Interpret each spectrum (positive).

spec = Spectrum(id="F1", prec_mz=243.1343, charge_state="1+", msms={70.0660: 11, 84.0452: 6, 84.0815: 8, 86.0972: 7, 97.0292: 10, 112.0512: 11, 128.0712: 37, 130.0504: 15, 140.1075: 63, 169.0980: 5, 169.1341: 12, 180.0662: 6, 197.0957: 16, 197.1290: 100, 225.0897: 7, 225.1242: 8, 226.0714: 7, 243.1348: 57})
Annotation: Likely formula C11H18N2O4 ([M+H]+, ion C11H19N2O4+). Class: Carboxylic acids and derivatives. Retention time: 298 s.
Fragment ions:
70.0660 C4H8N+
84.0452 C4H6NO+
84.0815 C5H10N+
86.0972 C5H12N+
97.0292 C5H5O2+
128.0712 C6H10NO2+
130.0504 C5H8NO3+
140.1075 C8H14NO+
169.0980 C8H13N2O2+
169.1341 C9H17N2O+
180.0662 C9H10NO3+
197.1290 C10H17N2O2+
225.1242 C11H17N2O3+
243.1348 C11H19N2O4+ (precursor)

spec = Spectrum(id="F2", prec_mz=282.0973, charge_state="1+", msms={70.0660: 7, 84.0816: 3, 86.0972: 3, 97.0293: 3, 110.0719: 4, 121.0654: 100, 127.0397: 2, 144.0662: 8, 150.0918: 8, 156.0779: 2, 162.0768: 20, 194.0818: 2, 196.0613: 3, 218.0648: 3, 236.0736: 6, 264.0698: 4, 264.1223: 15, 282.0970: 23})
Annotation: Ion formula C13H16NO6+; adduct and structure open. Retention time: 299 s.
Fragment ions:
70.0660 C4H8N+
121.0654 C8H9O+
144.0662 C6H10NO3+
150.0918 C9H12NO+
162.0768 C6H12NO4+
282.0970 C13H16NO6+ (precursor)

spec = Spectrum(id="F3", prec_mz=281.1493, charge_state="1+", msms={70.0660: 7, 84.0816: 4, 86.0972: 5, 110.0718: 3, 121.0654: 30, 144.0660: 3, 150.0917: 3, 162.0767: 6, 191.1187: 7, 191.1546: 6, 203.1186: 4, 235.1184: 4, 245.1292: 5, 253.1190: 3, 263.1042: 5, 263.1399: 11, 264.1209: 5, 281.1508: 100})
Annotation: Ion formula probably C14H21N2O4+. Another ion of the same compound would help confirm this. Retention time: 300 s.
Fragment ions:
70.0660 C4H8N+
84.0816 C5H10N+
86.0972 C5H12N+
121.0654 C8H9O+
144.0660 C6H10NO3+
150.0917 C9H12NO+
162.0767 C6H12NO4+
191.1187 C11H15N2O+
191.1546 C12H19N2+
203.1186 C12H15N2O+
245.1292 C14H17N2O2+
253.1190 C12H17N2O4+
263.1399 C14H19N2O3+
281.1508 C14H21N2O4+ (precursor)

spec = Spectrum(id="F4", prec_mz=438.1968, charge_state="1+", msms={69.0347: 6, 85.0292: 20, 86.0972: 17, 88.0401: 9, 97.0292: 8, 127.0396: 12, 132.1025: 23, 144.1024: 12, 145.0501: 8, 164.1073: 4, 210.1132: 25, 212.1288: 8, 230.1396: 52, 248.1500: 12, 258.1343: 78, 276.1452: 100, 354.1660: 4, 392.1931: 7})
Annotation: Ion formula C18H32NO11+; adduct and structure open. Retention time: 301 s.
Chance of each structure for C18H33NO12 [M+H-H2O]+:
CC(C)CC(NCC1(O)OC(CO)C(OC2OC(CO)C(O)C(O)C2O)C1O)C(=O)O: 0.10
CC(C)CC(NCC1(O)OCC(O)C(OC2OC(CO)C(O)C(O)C2O)C1O)C(=O)O: 0.04
other: 0.86
Fragment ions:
69.0347 C4H5O+
85.0292 C4H5O2+
86.0972 C5H12N+
88.0401 C3H6NO2+
97.0292 C5H5O2+
127.0396 C6H7O3+
132.1025 C6H14NO2+
144.1024 C7H14NO2+
145.0501 C6H9O4+
210.1132 C11H16NO3+
212.1288 C11H18NO3+
230.1396 C11H20NO4+
248.1500 C11H22NO5+
258.1343 C12H20NO5+
276.1452 C12H22NO6+
392.1931 C17H30NO9+

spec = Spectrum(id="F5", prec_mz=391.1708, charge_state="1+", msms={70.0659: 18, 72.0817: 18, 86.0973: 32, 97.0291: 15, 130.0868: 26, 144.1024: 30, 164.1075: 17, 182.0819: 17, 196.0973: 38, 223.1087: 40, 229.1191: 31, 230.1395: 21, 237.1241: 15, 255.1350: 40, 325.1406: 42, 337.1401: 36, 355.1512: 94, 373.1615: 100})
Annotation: Likely formula C16H26N2O9 ([M+H]+, ion C16H27N2O9+). Retention time: 302 s.
Fragment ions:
70.0659 C4H8N+
72.0817 C4H10N+
86.0973 C5H12N+
97.0291 C5H5O2+
130.0868 C6H12NO2+
144.1024 C7H14NO2+
164.1075 C10H14NO+
182.0819 C9H12NO3+
196.0973 C10H14NO3+
223.1087 C11H15N2O3+
229.1191 C10H17N2O4+
230.1395 C11H20NO4+
237.1241 C12H17N2O3+
255.1350 C12H19N2O4+
325.1406 C15H21N2O6+
337.1401 C16H21N2O6+
355.1512 C16H23N2O7+
373.1615 C16H25N2O8+

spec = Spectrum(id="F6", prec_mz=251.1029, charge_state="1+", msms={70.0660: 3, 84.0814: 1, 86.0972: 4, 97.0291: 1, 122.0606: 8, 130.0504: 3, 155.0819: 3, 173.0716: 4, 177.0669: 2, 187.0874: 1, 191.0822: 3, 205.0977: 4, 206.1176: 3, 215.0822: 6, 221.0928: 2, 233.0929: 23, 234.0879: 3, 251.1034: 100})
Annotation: Ion formula C12H15N2O4+; adduct and structure open. Retention time: 302 s.
Fragment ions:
70.0660 C4H8N+
84.0814 C5H10N+
97.0291 C5H5O2+
122.0606 C7H8NO+
130.0504 C5H8NO3+
155.0819 C7H11N2O2+
173.0716 C10H9N2O+
177.0669 C9H9N2O2+
187.0874 C11H11N2O+
191.0822 C10H11N2O2+
205.0977 C11H13N2O2+
215.0822 C12H11N2O2+
221.0928 C11H13N2O3+
233.0929 C12H13N2O3+
251.1034 C12H15N2O4+ (precursor)

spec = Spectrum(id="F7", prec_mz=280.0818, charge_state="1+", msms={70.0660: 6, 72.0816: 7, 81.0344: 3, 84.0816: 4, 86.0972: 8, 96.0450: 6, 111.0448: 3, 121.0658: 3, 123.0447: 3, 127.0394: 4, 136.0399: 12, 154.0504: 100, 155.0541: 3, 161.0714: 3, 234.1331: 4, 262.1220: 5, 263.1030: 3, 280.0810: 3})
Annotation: Ion formula probably C13H14NO6+. Retention time: 302 s.
Fragment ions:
70.0660 C4H8N+
84.0816 C5H10N+
96.0450 C5H6NO+
127.0394 C6H7O3+
136.0399 C7H6NO2+
154.0504 C7H8NO3+
280.0810 C13H14NO6+ (precursor)

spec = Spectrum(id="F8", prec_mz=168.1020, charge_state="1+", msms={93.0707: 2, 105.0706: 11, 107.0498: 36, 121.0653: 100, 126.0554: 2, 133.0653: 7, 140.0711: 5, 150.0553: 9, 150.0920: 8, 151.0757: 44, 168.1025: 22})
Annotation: Ion formula C9H14NO2+; adduct and structure open. Retention time: 303 s.
Fragment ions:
105.0706 C8H9+
107.0498 C7H7O+
121.0653 C8H9O+
133.0653 C9H9O+
140.0711 C7H10NO2+
150.0920 C9H12NO+
151.0757 C9H11O2+
168.1025 C9H14NO2+ (precursor)

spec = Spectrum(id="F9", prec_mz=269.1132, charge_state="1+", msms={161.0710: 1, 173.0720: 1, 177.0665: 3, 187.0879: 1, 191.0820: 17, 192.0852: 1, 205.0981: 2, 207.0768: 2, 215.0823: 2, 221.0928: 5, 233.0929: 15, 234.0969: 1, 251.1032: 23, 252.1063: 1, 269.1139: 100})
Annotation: Ion formula C12H17N2O5+; adduct and structure open. Retention time: 303 s.
Fragment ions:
177.0665 C9H9N2O2+
191.0820 C10H11N2O2+
205.0981 C11H13N2O2+
207.0768 C10H11N2O3+
215.0823 C12H11N2O2+
221.0928 C11H13N2O3+
233.0929 C12H13N2O3+
251.1032 C12H15N2O4+
269.1139 C12H17N2O5+ (precursor)

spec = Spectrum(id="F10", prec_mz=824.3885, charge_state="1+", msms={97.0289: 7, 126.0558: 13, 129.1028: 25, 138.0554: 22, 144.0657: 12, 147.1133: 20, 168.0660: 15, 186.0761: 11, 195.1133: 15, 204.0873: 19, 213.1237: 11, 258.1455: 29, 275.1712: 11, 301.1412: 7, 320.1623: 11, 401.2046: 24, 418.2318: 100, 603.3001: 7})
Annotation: Likely formula C33H57N7O17 ([M+H]+, ion C33H58N7O17+). Class: Saccharolipids. Retention time: 303 s.
Chance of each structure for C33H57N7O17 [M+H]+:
(NAG)(NAM)-AqK, CC(=O)NC1C(OC2C(CO)OC(O)C(NC(C)=O)C2OC(C)C(=O)NC(C)C(=O)NC(CCC(=O)NC(CCCCN)C(=O)O)C(N)=O)OC(CO)C(O)C1O (in silico): 0.10
CC(=O)NC1C(O)OC(CO)C(OC2OC(CO)C(O)C(OC(C)C(=O)NC(C)C(=O)NC(CCC(=O)NC(CCCCN)C(=O)O)C(N)=O)C2NC(C)=O)C1O: 0.06
other: 0.84
Fragment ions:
97.0289 C5H5O2+
126.0558 C6H8NO2+
129.1028 C6H13N2O+
138.0554 C7H8NO2+
144.0657 C6H10NO3+
147.1133 C6H15N2O2+
168.0660 C8H10NO3+
186.0761 C8H12NO4+
195.1133 C10H15N2O2+
204.0873 C8H14NO5+
213.1237 C10H17N2O3+
258.1455 C11H20N3O4+

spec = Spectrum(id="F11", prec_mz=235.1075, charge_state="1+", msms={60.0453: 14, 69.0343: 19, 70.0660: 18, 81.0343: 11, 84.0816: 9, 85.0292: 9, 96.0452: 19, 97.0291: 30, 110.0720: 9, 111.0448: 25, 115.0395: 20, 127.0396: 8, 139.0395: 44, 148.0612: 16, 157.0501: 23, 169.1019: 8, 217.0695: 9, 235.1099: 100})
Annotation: Ion formula C12H15N2O3+; adduct and structure open. Retention time: 304 s.
Fragment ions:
60.0453 C2H6NO+
69.0343 C4H5O+
70.0660 C4H8N+
81.0343 C5H5O+
84.0816 C5H10N+
85.0292 C4H5O2+
96.0452 C5H6NO+
97.0291 C5H5O2+
111.0448 C6H7O2+
115.0395 C5H7O3+
127.0396 C6H7O3+
139.0395 C7H7O3+
235.1099 C12H15N2O3+ (precursor)

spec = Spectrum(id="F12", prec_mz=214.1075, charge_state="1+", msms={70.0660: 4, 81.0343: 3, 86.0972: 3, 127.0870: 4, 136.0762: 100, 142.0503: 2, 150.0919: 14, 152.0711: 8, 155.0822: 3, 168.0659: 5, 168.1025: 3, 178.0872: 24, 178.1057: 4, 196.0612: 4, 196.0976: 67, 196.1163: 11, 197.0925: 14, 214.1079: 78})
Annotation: Ion formula C10H16NO4+; adduct and structure open. Retention time: 304 s.
Fragment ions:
136.0762 C8H10NO+
150.0919 C9H12NO+
152.0711 C8H10NO2+
168.0659 C8H10NO3+
178.0872 C10H12NO2+
196.0976 C10H14NO3+
214.1079 C10H16NO4+ (precursor)

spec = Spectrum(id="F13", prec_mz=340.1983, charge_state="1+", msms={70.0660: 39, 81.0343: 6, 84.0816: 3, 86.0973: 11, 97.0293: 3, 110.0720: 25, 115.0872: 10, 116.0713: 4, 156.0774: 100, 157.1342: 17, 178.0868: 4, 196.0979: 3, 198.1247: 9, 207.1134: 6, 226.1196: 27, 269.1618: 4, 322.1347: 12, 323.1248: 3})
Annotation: Likely formula C15H25N5O4 ([M+H]+, ion C15H26N5O4+). Retention time: 304 s.
Fragment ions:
70.0660 C4H8N+
81.0343 C5H5O+
86.0973 C5H12N+
110.0720 C5H8N3+
115.0872 C5H11N2O+
156.0774 C6H10N3O2+
157.1342 C8H17N2O+
198.1247 C9H16N3O2+
207.1134 C11H15N2O2+
226.1196 C10H16N3O3+

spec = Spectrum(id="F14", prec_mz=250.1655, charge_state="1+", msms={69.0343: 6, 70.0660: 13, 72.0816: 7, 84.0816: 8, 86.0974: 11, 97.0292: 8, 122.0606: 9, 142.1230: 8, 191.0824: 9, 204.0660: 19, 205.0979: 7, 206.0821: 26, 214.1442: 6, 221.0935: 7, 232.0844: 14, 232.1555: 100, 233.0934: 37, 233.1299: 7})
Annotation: Likely formula C11H23NO5 ([M+H]+, ion C11H24NO5+). Retention time: 304 s.
Fragment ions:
69.0343 C4H5O+
70.0660 C4H8N+
72.0816 C4H10N+
84.0816 C5H10N+
86.0974 C5H12N+
97.0292 C5H5O2+
122.0606 C7H8NO+
142.1230 C8H16NO+
214.1442 C11H20NO3+
232.1555 C11H22NO4+

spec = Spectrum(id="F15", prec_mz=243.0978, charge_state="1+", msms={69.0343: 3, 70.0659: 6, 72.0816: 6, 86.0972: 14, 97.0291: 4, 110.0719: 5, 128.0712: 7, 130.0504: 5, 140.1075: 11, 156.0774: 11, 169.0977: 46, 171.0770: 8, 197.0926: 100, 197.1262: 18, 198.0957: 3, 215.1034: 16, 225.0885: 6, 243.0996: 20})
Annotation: Ion formula probably C10H15N2O5+. Class: Carboxylic acids and derivatives. Retention time: 304 s.
Fragment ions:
70.0659 C4H8N+
72.0816 C4H10N+
86.0972 C5H12N+
97.0291 C5H5O2+
128.0712 C6H10NO2+
130.0504 C5H8NO3+
140.1075 C8H14NO+
169.0977 C8H13N2O2+
171.0770 C7H11N2O3+
197.0926 C9H13N2O3+
215.1034 C9H15N2O4+
225.0885 C10H13N2O4+
243.0996 C10H15N2O5+ (precursor)

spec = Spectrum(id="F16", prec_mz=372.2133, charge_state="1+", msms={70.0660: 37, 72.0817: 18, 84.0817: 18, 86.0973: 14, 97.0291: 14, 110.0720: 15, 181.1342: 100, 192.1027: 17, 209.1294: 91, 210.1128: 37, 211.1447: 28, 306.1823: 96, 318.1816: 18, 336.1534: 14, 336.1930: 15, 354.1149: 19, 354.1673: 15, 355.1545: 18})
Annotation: Ion formula C17H30N3O6+; adduct and structure open. Another ion of the same compound would help confirm this. Retention time: 305 s.
Fragment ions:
70.0660 C4H8N+
72.0817 C4H10N+
84.0817 C5H10N+
86.0973 C5H12N+
97.0291 C5H5O2+
110.0720 C5H8N3+
181.1342 C10H17N2O+
192.1027 C11H14NO2+
209.1294 C11H17N2O2+
210.1128 C11H16NO3+
211.1447 C11H19N2O2+
306.1823 C16H24N3O3+
318.1816 C17H24N3O3+
336.1930 C17H26N3O4+

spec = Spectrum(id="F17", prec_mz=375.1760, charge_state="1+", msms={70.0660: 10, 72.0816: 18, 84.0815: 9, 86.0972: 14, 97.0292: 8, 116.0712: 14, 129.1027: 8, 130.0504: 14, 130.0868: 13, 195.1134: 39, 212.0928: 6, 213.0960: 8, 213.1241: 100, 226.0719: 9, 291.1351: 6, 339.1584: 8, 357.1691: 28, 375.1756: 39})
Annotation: Ion formula probably C16H27N2O8+. Retention time: 306 s.
Fragment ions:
70.0660 C4H8N+
72.0816 C4H10N+
84.0815 C5H10N+
86.0972 C5H12N+
97.0292 C5H5O2+
116.0712 C5H10NO2+
129.1027 C6H13N2O+
130.0504 C5H8NO3+
130.0868 C6H12NO2+
195.1134 C10H15N2O2+
212.0928 C10H14NO4+
213.1241 C10H17N2O3+
226.0719 C10H12NO5+
291.1351 C15H19N2O4+
375.1756 C16H27N2O8+ (precursor)

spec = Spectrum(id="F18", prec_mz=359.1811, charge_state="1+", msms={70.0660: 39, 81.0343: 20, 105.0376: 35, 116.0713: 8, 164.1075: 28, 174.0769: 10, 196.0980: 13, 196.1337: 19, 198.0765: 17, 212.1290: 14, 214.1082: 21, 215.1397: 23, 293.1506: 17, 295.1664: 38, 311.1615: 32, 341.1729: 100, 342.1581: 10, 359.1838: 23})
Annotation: Ion formula C16H27N2O7+; adduct and structure open. Retention time: 306 s.
Fragment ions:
70.0660 C4H8N+
81.0343 C5H5O+
116.0713 C5H10NO2+
164.1075 C10H14NO+
174.0769 C7H12NO4+
196.0980 C10H14NO3+
196.1337 C11H18NO2+
198.0765 C9H12NO4+
212.1290 C11H18NO3+
214.1082 C10H16NO4+
215.1397 C10H19N2O3+
293.1506 C15H21N2O4+
295.1664 C15H23N2O4+
311.1615 C15H23N2O5+
341.1729 C16H25N2O6+
359.1838 C16H27N2O7+ (precursor)

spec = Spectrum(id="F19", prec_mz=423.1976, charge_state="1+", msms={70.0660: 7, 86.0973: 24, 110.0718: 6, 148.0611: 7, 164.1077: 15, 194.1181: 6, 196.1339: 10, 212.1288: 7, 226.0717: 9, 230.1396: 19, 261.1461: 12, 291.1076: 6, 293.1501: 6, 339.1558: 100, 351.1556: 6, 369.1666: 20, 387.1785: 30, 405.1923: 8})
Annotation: Likely formula C17H30N2O10 ([M+H]+, ion C17H31N2O10+). Class: Carboxylic acids and derivatives. Retention time: 307 s.
Chance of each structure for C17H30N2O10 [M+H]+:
CC(C)CC(NCC(=O)C(O)C(O)C(O)CO)C(=O)NC(CCC(=O)O)C(=O)O (in silico): 0.14
N-Fructosyl isoleucylglutamate, CCC(C)C(NCC1(O)OCC(O)C(O)C1O)C(=O)NC(CCC(=O)O)C(=O)O: 0.05
CCC(C)C(NCC(=O)C(O)C(O)C(O)CO)C(=O)NC(CCC(=O)O)C(=O)O (in silico): 0.03
other: 0.78
Fragment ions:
70.0660 C4H8N+
86.0973 C5H12N+
148.0611 C5H10NO4+
164.1077 C10H14NO+
194.1181 C11H16NO2+
196.1339 C11H18NO2+
212.1288 C11H18NO3+
226.0717 C10H12NO5+
230.1396 C11H20NO4+
261.1461 C11H21N2O5+
293.1501 C15H21N2O4+
339.1558 C16H23N2O6+
351.1556 C17H23N2O6+
369.1666 C17H25N2O7+
387.1785 C17H27N2O8+

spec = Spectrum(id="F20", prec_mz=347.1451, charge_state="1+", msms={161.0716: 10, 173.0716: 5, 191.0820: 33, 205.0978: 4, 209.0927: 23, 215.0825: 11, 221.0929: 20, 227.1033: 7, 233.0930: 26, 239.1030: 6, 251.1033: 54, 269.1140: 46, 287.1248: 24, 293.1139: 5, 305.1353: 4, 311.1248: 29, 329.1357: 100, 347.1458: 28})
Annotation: Ion formula C14H23N2O8+; adduct and structure open. Class: Diazines. Retention time: 309 s.
Fragment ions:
161.0716 C9H9N2O+
173.0716 C10H9N2O+
205.0978 C11H13N2O2+
209.0927 C10H13N2O3+
215.0825 C12H11N2O2+
221.0929 C11H13N2O3+
227.1033 C10H15N2O4+
233.0930 C12H13N2O3+
239.1030 C11H15N2O4+
251.1033 C12H15N2O4+
269.1140 C12H17N2O5+
287.1248 C12H19N2O6+
293.1139 C14H17N2O5+
305.1353 C12H21N2O7+
311.1248 C14H19N2O6+
329.1357 C14H21N2O7+
347.1458 C14H23N2O8+ (precursor)

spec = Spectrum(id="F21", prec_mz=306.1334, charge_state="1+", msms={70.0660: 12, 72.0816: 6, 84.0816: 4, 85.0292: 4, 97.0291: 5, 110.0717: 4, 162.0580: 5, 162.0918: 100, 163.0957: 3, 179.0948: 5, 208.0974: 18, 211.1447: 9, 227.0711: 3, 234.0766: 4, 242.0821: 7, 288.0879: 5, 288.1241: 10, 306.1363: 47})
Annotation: Ion formula C16H20NO5+; adduct and structure open. Retention time: 309 s.
Fragment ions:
70.0660 C4H8N+
72.0816 C4H10N+
84.0816 C5H10N+
97.0291 C5H5O2+
162.0918 C10H12NO+
208.0974 C11H14NO3+
242.0821 C14H12NO3+
288.1241 C16H18NO4+
306.1363 C16H20NO5+ (precursor)

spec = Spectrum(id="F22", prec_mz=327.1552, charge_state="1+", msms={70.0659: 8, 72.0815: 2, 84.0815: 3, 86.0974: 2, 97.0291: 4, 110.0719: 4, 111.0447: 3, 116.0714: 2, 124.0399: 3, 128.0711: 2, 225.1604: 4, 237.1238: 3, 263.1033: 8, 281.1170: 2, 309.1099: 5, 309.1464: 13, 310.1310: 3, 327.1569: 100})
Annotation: Ion formula probably C15H23N2O6+. Retention time: 310 s.
Fragment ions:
70.0659 C4H8N+
72.0815 C4H10N+
84.0815 C5H10N+
86.0974 C5H12N+
97.0291 C5H5O2+
111.0447 C6H7O2+
116.0714 C5H10NO2+
124.0399 C6H6NO2+
128.0711 C6H10NO2+
225.1604 C12H21N2O2+
237.1238 C12H17N2O3+
263.1033 C13H15N2O4+
309.1464 C15H21N2O5+
310.1310 C15H20NO6+
327.1569 C15H23N2O6+ (precursor)

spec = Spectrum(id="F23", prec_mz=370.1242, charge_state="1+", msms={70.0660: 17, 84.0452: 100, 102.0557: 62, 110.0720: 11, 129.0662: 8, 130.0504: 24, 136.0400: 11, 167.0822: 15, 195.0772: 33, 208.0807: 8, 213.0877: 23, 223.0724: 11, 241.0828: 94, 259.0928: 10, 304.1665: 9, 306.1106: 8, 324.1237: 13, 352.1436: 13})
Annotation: Ion formula C15H20N3O8+; adduct and structure open. Retention time: 310 s.
Fragment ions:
70.0660 C4H8N+
84.0452 C4H6NO+
102.0557 C4H8NO2+
110.0720 C5H8N3+
129.0662 C5H9N2O2+
130.0504 C5H8NO3+
136.0400 C7H6NO2+
167.0822 C8H11N2O2+
195.0772 C9H11N2O3+
213.0877 C9H13N2O4+
223.0724 C10H11N2O4+
241.0828 C10H13N2O5+
259.0928 C10H15N2O6+
306.1106 C14H16N3O5+

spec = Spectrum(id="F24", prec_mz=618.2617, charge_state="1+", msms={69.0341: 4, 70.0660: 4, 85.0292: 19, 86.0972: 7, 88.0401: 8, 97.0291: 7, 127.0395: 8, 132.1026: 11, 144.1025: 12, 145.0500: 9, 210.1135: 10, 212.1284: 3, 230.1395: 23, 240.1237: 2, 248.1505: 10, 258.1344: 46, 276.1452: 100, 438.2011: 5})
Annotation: Likely formula C24H43NO17 ([M+H]+, ion C24H44NO17+). Retention time: 311 s.
Fragment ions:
85.0292 C4H5O2+
86.0972 C5H12N+
88.0401 C3H6NO2+
97.0291 C5H5O2+
127.0395 C6H7O3+
132.1026 C6H14NO2+
144.1025 C7H14NO2+
145.0500 C6H9O4+
210.1135 C11H16NO3+
230.1395 C11H20NO4+
248.1505 C11H22NO5+
258.1344 C12H20NO5+
276.1452 C12H22NO6+

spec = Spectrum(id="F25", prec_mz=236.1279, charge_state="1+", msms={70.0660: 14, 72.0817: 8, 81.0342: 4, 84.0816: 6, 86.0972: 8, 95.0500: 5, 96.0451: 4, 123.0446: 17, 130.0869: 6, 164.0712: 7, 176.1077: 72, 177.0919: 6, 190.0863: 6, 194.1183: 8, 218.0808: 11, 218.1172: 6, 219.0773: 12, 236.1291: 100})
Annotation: Ion formula C13H18NO3+; adduct and structure open. Retention time: 311 s.
Fragment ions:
70.0660 C4H8N+
72.0817 C4H10N+
81.0342 C5H5O+
84.0816 C5H10N+
86.0972 C5H12N+
95.0500 C6H7O+
96.0451 C5H6NO+
123.0446 C7H7O2+
130.0869 C6H12NO2+
164.0712 C9H10NO2+
176.1077 C11H14NO+
177.0919 C11H13O2+
190.0863 C11H12NO2+
194.1183 C11H16NO2+
236.1291 C13H18NO3+ (precursor)

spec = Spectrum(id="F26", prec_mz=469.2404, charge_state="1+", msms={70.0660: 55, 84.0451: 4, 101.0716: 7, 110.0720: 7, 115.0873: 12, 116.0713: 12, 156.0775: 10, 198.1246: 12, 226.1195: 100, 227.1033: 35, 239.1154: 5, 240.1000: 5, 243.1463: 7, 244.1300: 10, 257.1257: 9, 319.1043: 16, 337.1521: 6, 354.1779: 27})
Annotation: Likely formula C20H32N6O7 ([M+H]+, ion C20H33N6O7+). Class: Polypeptides. Retention time: 311 s.
Chance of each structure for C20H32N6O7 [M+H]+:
NC(=O)CCC(NC(=O)C1CCCN1)C(=O)NC(CCC(N)=O)C(=O)N1CCCC1C(=O)O (in silico): 0.16
other: 0.84
Fragment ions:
70.0660 C4H8N+
84.0451 C4H6NO+
101.0716 C4H9N2O+
110.0720 C5H8N3+
115.0873 C5H11N2O+
116.0713 C5H10NO2+
156.0775 C6H10N3O2+
198.1246 C9H16N3O2+
226.1195 C10H16N3O3+
227.1033 C10H15N2O4+
239.1154 C10H15N4O3+
243.1463 C10H19N4O3+
244.1300 C10H18N3O4+
257.1257 C10H17N4O4+
337.1521 C15H21N4O5+
354.1779 C15H24N5O5+

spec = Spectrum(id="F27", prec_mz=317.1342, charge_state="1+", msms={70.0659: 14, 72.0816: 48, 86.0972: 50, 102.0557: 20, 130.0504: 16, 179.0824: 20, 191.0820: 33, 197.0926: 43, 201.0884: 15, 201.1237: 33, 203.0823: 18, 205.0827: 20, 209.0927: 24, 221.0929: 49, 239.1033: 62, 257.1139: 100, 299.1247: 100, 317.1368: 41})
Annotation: Likely formula C13H20N2O7 ([M+H]+, ion C13H21N2O7+). Retention time: 311 s.
Fragment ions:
70.0659 C4H8N+
72.0816 C4H10N+
86.0972 C5H12N+
102.0557 C4H8NO2+
130.0504 C5H8NO3+
179.0824 C9H11N2O2+
191.0820 C10H11N2O2+
197.0926 C9H13N2O3+
201.0884 C8H13N2O4+
201.1237 C9H17N2O3+
203.0823 C11H11N2O2+
205.0827 C7H13N2O5+
209.0927 C10H13N2O3+
221.0929 C11H13N2O3+
239.1033 C11H15N2O4+
257.1139 C11H17N2O5+
299.1247 C13H19N2O6+
317.1368 C13H21N2O7+ (precursor)

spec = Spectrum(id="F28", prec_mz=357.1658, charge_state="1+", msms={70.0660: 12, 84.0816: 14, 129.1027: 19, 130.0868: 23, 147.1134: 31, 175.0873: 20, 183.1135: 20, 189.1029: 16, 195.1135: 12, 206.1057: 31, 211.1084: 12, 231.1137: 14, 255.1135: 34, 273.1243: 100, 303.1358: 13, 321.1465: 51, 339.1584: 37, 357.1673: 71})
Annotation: Ion formula C16H25N2O7+; adduct and structure open. Retention time: 311 s.
Fragment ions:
70.0660 C4H8N+
84.0816 C5H10N+
129.1027 C6H13N2O+
130.0868 C6H12NO2+
147.1134 C6H15N2O2+
175.0873 C10H11N2O+
183.1135 C9H15N2O2+
189.1029 C11H13N2O+
195.1135 C10H15N2O2+
206.1057 C11H14N2O2+•
211.1084 C10H15N2O3+
231.1137 C13H15N2O2+
255.1135 C15H15N2O2+
273.1243 C15H17N2O3+
303.1358 C16H19N2O4+
321.1465 C16H21N2O5+
357.1673 C16H25N2O7+ (precursor)

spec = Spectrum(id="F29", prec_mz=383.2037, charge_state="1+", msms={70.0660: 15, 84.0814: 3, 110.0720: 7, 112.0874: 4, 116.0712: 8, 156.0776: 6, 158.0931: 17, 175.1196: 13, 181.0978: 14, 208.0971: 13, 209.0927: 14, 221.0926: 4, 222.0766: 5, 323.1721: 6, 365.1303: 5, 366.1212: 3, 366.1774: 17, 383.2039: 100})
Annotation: Likely formula C16H26N6O5 ([M+H]+, ion C16H27N6O5+). Retention time: 311 s.
Fragment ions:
70.0660 C4H8N+
84.0814 C5H10N+
110.0720 C5H8N3+
112.0874 C5H10N3+
116.0712 C5H10NO2+
156.0776 C6H10N3O2+
158.0931 C6H12N3O2+
175.1196 C6H15N4O2+
181.0978 C9H13N2O2+
208.0971 C11H14NO3+
209.0927 C10H13N2O3+
221.0926 C11H13N2O3+
222.0766 C11H12NO4+
323.1721 C15H23N4O4+
383.2039 C16H27N6O5+ (precursor)

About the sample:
Source given for the study: cereal vinegar sediment (food)
Instrument: Q Exactive HF-X
Sample: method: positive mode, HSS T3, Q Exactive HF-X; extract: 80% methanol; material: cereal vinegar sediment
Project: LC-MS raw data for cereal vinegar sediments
